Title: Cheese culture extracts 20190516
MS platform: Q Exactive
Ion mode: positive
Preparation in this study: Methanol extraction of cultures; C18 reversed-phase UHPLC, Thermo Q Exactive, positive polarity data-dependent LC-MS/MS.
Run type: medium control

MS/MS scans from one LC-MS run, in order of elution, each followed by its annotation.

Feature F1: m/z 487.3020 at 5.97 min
57.0704,687 "C4H9+"
69.0704,65 "C5H9+"
71.0858,638 "C5H11+"
73.0651,125 "C4H9O+"
77.9413,47
81.1064,38
85.1014,457 "C6H13+"
89.0598,999 "C4H9O2+"
97.1011,68 "C7H13+"
98.9839,62
111.1165,41 "C8H15+"
125.0000,473 "C2H6O4P+"
133.0858,155 "C6H13O3+"
169.0263,197 "C4H10O5P+"
177.1125,126 "C8H17O4+"
213.0525,89 "C6H14O6P+"
288.2312,43
319.1147,92 "C10H24O9P+"
481.0737,45
487.3047,146 "precursor"
Interpretation: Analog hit: Laureth-5 | CCCCCCCCCCCCOCCOCCOCCOCCOCCO | [M+H]+ | delta +79.9663 | +HO3P. Likely C22H47O9P, observed as [M+H]+. Suggests phosphate added. The link is tentative.

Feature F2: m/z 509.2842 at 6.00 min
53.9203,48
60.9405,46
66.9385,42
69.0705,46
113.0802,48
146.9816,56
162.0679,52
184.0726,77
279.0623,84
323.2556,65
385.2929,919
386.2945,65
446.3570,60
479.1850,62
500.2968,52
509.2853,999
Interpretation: Unassigned.

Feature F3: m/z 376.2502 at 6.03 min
56.0500,368 "C3H6N+"
57.0704,45 "C4H9+"
64.9625,32
71.0859,40 "C5H11+"
74.0239,418 "C2H4NO2+"
75.0231,44
75.0266,225 "C3H7S+"
102.0553,72 "C4H8NO2+"
120.0481,34
131.0159,39
149.0272,152 "C5H9O3S+"
149.9633,34
166.0534,999 "C5H12NO3S+"
210.0463,34
217.0849,45
266.2483,154 "C17H32NO+"
297.2411,124
312.2535,955 "C18H34NO3+"
312.2876,73
313.2576,101
330.9499,35
376.2552,46 "precursor"
Interpretation: Ion C19H38NO4S+, likely [M+H]+ of C19H37NO4S; structure open. Likely class: Carboxylic acids and derivatives. Estimated probability 0.93.
Possible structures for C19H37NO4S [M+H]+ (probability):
- 4-methylsulfinyl-2-(tetradecanoylamino)butanoic acid, CCCCCCCCCCCCCC(=O)NC(CCS(C)=O)C(=O)O (in silico), p=0.12
- none of these, p=0.88

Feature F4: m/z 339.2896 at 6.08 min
55.0547,272 "C4H7+"
57.0340,213 "C3H5O+"
57.0704,302 "C4H9+"
67.0547,248 "C5H7+"
69.0703,489 "C5H9+"
71.0860,158 "C5H11+"
79.0543,101 "C6H7+"
81.0701,376 "C6H9+"
83.0857,442 "C6H11+"
85.1012,95 "C6H13+"
93.0700,150 "C7H9+"
95.0857,491 "C7H11+"
97.0649,87 "C6H9O+"
97.1012,234 "C7H13+"
98.1043,69
107.0857,208 "C8H11+"
109.1013,192 "C8H13+"
111.0801,94 "C7H11O+"
111.1169,96 "C8H15+"
121.1012,225 "C9H13+"
123.1170,85 "C9H15+"
128.0083,64
135.1169,202 "C10H15+"
146.9266,60
149.1324,112 "C11H17+"
153.1269,72 "C10H17O+"
339.2892,999 "precursor"
Interpretation: Ion C21H39O3+, likely [M+H-H2O]+ of C21H40O4; structure open. Likely class: Glycerolipids. Estimated probability 0.98.

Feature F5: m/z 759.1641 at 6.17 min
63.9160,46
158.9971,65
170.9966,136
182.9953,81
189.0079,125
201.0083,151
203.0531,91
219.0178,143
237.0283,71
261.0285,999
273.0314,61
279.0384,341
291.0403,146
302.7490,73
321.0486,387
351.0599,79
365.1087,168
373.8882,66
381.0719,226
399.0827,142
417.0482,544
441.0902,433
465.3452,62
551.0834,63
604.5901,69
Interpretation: No confident match or formula.

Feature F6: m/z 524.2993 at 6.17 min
55.0549,46 "C4H7+"
57.0340,77 "C3H5O+"
57.0704,103 "C4H9+"
59.0501,40 "C3H7O+"
65.9632,41
67.0547,71 "C5H7+"
69.0703,189 "C5H9+"
71.0859,103 "C5H11+"
81.0703,138 "C6H9+"
83.0858,156 "C6H11+"
89.0601,56 "C4H9O2+"
91.9370,40
93.0704,45 "C7H9+"
95.0856,157 "C7H11+"
97.1014,126 "C7H13+"
103.0808,45
107.0859,44 "C8H11+"
109.1018,97 "C8H13+"
120.8874,39
121.1013,79 "C9H13+"
123.1163,52 "C9H15+"
135.1170,89 "C10H15+"
339.2899,999 "C21H39O3+"
340.2930,70
352.2835,49
Interpretation: Composition C24H47NO9P+; not identified further. Estimated probability 1.00.

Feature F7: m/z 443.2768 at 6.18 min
57.0704,470 "C4H9+"
58.0739,133
71.0859,403 "C5H11+"
72.0893,150
73.0652,103 "C4H9O+"
85.1014,292 "C6H13+"
86.1047,111
89.0598,914 "C4H9O2+"
90.0631,241
91.0636,56
98.9845,131 "H4O4P+"
99.1171,51 "C7H15+"
124.9999,999 "C2H6O4P+"
126.0033,192
127.0045,65
133.0863,224 "C6H13O3+"
134.0894,63
143.0113,54 "C2H8O5P+"
169.0262,265 "C4H10O5P+"
170.0296,96
177.1129,103 "C8H17O4+"
187.0366,54 "C4H12O6P+"
213.0515,81
214.0566,64
231.0645,58
275.0881,99
276.0924,113
277.0935,83
Interpretation: Ion C20H44O8P+, likely [M+H]+ of C20H43O8P; structure open. Likely class: Organic phosphoric acids and derivatives. Estimated probability 0.95.
Possible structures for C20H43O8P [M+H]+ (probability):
- CCCCCCCCCCCCOCCOCCOCCOCCOP(=O)(O)O, p=0.61
- none of these, p=0.39

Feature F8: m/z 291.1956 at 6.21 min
55.0548,93 "C4H7+"
67.0546,270 "C5H7+"
71.0859,127 "C5H11+"
79.0546,135 "C6H7+"
81.0701,89 "C6H9+"
83.0859,67 "C6H11+"
93.0699,162 "C7H9+"
99.0805,136 "C6H11O+"
107.0855,285 "C8H11+"
109.1011,142 "C8H13+"
111.0804,41 "C7H11O+"
117.0696,61 "C9H9+"
119.0855,42 "C9H11+"
125.0959,137 "C8H13O+"
135.0806,154 "C9H11O+"
151.1120,203 "C10H15O+"
153.0913,104 "C9H13O2+"
165.0912,999 "C10H13O2+"
166.0947,60
171.1021,268 "C9H15O3+"
171.1162,57 "C13H15+"
177.1274,128 "C12H17O+"
193.1224,312 "C12H17O2+"
205.1594,56 "C14H21O+"
245.1904,278 "C17H25O+"
263.2004,127 "C17H27O2+"
273.1851,78 "C18H25O2+"
291.1955,629 "precursor"
Interpretation: Composition C18H27O3+; not identified further. Estimated probability 1.00.

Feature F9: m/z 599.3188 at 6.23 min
61.9153,38
67.0545,57 "C5H7+"
69.0704,182 "C5H9+"
73.0288,41 "C3H5O2+"
73.9157,40
83.0859,118 "C6H11+"
89.0599,117 "C4H9O2+"
95.0860,82 "C7H11+"
97.1015,58 "C7H13+"
98.9843,110 "H4O4P+"
107.0858,52 "C8H11+"
109.1014,71 "C8H13+"
155.0104,256 "C3H8O5P+"
265.2551,69
339.2896,999 "C21H39O3+"
339.3286,72
340.2935,107
346.1540,59
Interpretation: Lipid LPI 18:1 (C27H51O12P, [M+H]+); chains and positions are not fixed. Estimated probability 0.92.

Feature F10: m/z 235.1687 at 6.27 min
57.0704,190 "C4H9+"
67.0548,35 "C5H7+"
71.0492,22 "C4H7O+"
73.0848,19
79.0548,25 "C6H7+"
81.0701,93 "C6H9+"
95.0129,39 "C5H3O2+"
95.0857,114 "C7H11+"
102.1229,20
107.0855,40 "C8H11+"
109.1015,50 "C8H13+"
121.1013,55 "C9H13+"
133.1019,44 "C10H13+"
135.1166,25 "C10H15+"
139.9434,31
161.1331,29 "C12H17+"
177.0903,24 "C11H13O2+"
179.1064,228 "C11H15O2+"
197.0815,20
217.1946,73
235.1695,999 "precursor"
Interpretation: Ion C15H23O2+, likely [M+H]+ of C15H22O2; structure open. Estimated probability 0.95.
Possible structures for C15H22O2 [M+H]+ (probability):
- 3,5-Ditert-butyl-4-hydroxybenzaldehyde, CC(C)(C)c1cc(C=O)cc(C(C)(C)C)c1O, p=0.22
- 3,5-Di-tert-butylsalicylaldehyde, CC(C)(C)c1cc(C=O)c(O)c(C(C)(C)C)c1, p=0.13
- 3,5-Di-tert-butylbenzoic acid, CC(C)(C)c1cc(C(=O)O)cc(C(C)(C)C)c1, p=0.04
- none of these, p=0.61

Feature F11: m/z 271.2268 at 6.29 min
55.0550,211 "C4H7+"
57.0340,523 "C3H5O+"
57.0707,303 "C4H9+"
67.0550,232 "C5H7+"
69.0343,254 "C4H5O+"
69.0702,451 "C5H9+"
71.0496,212 "C4H7O+"
81.0339,260 "C5H5O+"
81.0701,535 "C6H9+"
83.0859,454 "C6H11+"
85.0289,208 "C4H5O2+"
95.0856,999 "C7H11+"
97.0289,262 "C5H5O2+"
97.1014,586 "C7H13+"
99.0443,198 "C5H7O2+"
99.0807,242 "C6H11O+"
109.0291,251
109.1015,580 "C8H13+"
111.1172,238 "C8H15+"
121.1016,280 "C9H13+"
123.1173,325 "C9H15+"
127.0397,285
135.1175,206 "C10H15+"
207.2113,209 "C15H27+"
217.1963,307 "C16H25+"
223.0606,428
253.0712,211
271.2258,698 "precursor"
Interpretation: Ion C16H31O3+, likely [M+H]+ of C16H30O3; structure open. Estimated probability 0.82.

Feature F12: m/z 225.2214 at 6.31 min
55.0547,155 "C4H7+"
57.0340,999 "C3H5O+"
57.0705,180 "C4H9+"
67.0547,210 "C5H7+"
69.0703,329 "C5H9+"
71.0495,392 "C4H7O+"
71.0859,87 "C5H11+"
81.0701,461 "C6H9+"
83.0857,225 "C6H11+"
85.0650,215 "C5H9O+"
85.1015,49 "C6H13+"
95.0856,636 "C7H11+"
96.0891,34
97.1014,356 "C7H13+"
99.0805,69 "C6H11O+"
109.1013,612 "C8H13+"
111.1169,148 "C8H15+"
113.0963,41 "C7H13O+"
115.1122,34
123.1170,299 "C9H15+"
127.1119,47 "C8H15O+"
129.1273,49 "C8H17O+"
137.1325,115 "C10H17+"
151.1482,67 "C11H19+"
207.2111,198 "C15H27+"
225.2213,152 "precursor"
Interpretation: Composition C15H29O+; not identified further. Estimated probability 1.00.

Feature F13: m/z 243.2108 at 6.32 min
69.0705,64 "C5H9+"
71.0496,45
71.0858,63 "C5H11+"
81.0701,80 "C6H9+"
93.0706,52 "C7H9+"
95.0858,47 "C7H11+"
99.0806,55
105.0700,76 "C8H9+"
107.0852,57 "C8H11+"
109.1011,73 "C8H13+"
117.0699,51 "C9H9+"
119.0858,78 "C9H11+"
121.1012,98 "C9H13+"
131.0855,255 "C10H11+"
133.1016,77 "C10H13+"
135.1172,70 "C10H15+"
145.1014,164 "C11H13+"
146.8478,40
147.1169,85 "C11H15+"
159.1174,139 "C12H15+"
161.1326,70 "C12H17+"
173.1325,234 "C13H17+"
187.1484,135 "C14H19+"
201.1630,69 "C15H21+"
203.0526,191
231.9819,42
233.9883,41
243.2112,999 "precursor"
Interpretation: Composition C18H27+; not identified further. Estimated probability 0.97.

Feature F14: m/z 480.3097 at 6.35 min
57.0703,52 "C4H9+"
62.0605,292 "C2H8NO+"
67.0544,43 "C5H7+"
69.0704,79 "C5H9+"
81.0699,108 "C6H9+"
82.9776,38
83.0857,59 "C6H11+"
85.1012,40 "C6H13+"
89.1012,40
95.0857,63 "C7H11+"
97.1011,57 "C7H13+"
121.1010,47 "C9H13+"
149.0241,50 "C8H5O3+"
155.0101,75 "C3H8O5P+"
308.2954,72 "C20H38NO+"
339.2901,999 "C21H39O3+"
340.2935,157
365.1039,69
428.2800,41
Interpretation: lysophosphatidylethanolamine; LPE 18:1; C23H46NO7P; [M+H]+. Double-bond position and branching are not determined.

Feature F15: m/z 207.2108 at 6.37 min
57.0704,46 "C4H9+"
67.0547,511 "C5H7+"
69.0704,118 "C5H9+"
81.0701,999 "C6H9+"
83.0854,63 "C6H11+"
84.9598,635
95.0855,839 "C7H11+"
97.1015,55 "C7H13+"
102.9700,97
109.1012,694 "C8H13+"
115.9640,84
123.1169,453 "C9H15+"
125.9867,116
137.1328,252 "C10H17+"
143.9968,213
149.0599,129
151.1484,139 "C11H19+"
162.0085,60
173.8736,49
207.2109,283 "precursor"
Interpretation: Composition C15H27+; not identified further. Estimated probability 1.00. Co-elutes with F12, which gives this ion as a fragment: possibly formed in the source.

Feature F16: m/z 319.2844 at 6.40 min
57.0704,327 "C4H9+"
71.0859,281 "C5H11+"
73.0651,23
85.1013,190 "C6H13+"
89.0598,999
90.0632,22
97.1012,21
99.1169,22
107.0704,71 "C4H11O3+"
133.0860,163
151.0966,242 "C6H15O4+"
Interpretation: Composition C18H39O4+; not identified further. Estimated probability 1.00.

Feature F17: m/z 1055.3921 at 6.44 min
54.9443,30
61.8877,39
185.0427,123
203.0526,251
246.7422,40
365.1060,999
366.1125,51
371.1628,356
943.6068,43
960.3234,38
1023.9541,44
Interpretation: Unassigned.

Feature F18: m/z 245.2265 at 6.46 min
55.0548,91 "C4H7+"
57.0704,86 "C4H9+"
67.0546,144 "C5H7+"
69.0702,84 "C5H9+"
81.0702,187 "C6H9+"
91.0543,129 "C7H7+"
93.0701,217 "C7H9+"
95.0854,262 "C7H11+"
97.1011,102 "C7H13+"
105.0700,233 "C8H9+"
107.0854,80 "C8H11+"
109.1011,138 "C8H13+"
119.0857,264 "C9H11+"
121.1014,182 "C9H13+"
123.1171,125 "C9H15+"
133.1014,431 "C10H13+"
135.1171,177 "C10H15+"
147.1171,316 "C11H15+"
149.1326,160 "C11H17+"
157.0303,62
161.1330,240 "C12H17+"
161.8335,63
163.1483,140 "C12H19+"
175.1483,278 "C13H19+"
189.1120,77
189.1639,118 "C14H21+"
200.0924,70
245.2266,999 "precursor"
Interpretation: Composition C18H29+; not identified further. Estimated probability 1.00.

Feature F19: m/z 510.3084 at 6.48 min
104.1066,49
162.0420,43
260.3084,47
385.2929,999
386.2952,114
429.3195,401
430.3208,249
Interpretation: No annotation.

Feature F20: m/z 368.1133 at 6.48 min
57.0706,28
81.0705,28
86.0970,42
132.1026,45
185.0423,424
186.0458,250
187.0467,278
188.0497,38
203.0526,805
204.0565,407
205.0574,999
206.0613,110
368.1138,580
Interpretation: Unassigned.

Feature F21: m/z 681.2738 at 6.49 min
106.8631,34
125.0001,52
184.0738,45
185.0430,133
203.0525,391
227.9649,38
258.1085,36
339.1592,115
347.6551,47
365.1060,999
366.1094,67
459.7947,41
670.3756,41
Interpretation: No annotation.

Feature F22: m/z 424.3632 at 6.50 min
57.0704,244 "C4H9+"
69.0702,22
71.0859,239 "C5H11+"
73.0651,43 "C4H9O+"
85.1013,184 "C6H13+"
89.0598,999
97.1013,29
99.1169,39
107.0703,33
111.1170,24
133.0860,420
151.0966,30
177.1122,77
239.1491,99 "C10H23O6+"
257.2477,30
365.1058,25
407.3369,113 "C22H47O6+"
Interpretation: Laureth-5, CCCCCCCCCCCCOCCOCCOCCOCCOCCO or a close isomer (C22H46O6, [M+NH4]+). Likely class: Organooxygen compounds. Estimated probability 0.94.
Possible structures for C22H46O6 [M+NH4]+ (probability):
- Laureth-5, CCCCCCCCCCCCOCCOCCOCCOCCOCCO, p=0.35
- CCCCCC(C)CCCCCOCCOCCOCCOCCOCCO, p=0.07
- CCCCCCCCC(C)CCOCCOCCOCCOCCOCCO, p=0.06
- CCCCCCC(C)CCCCOCCOCCOCCOCCOCCO, p=0.03
- none of these, p=0.49
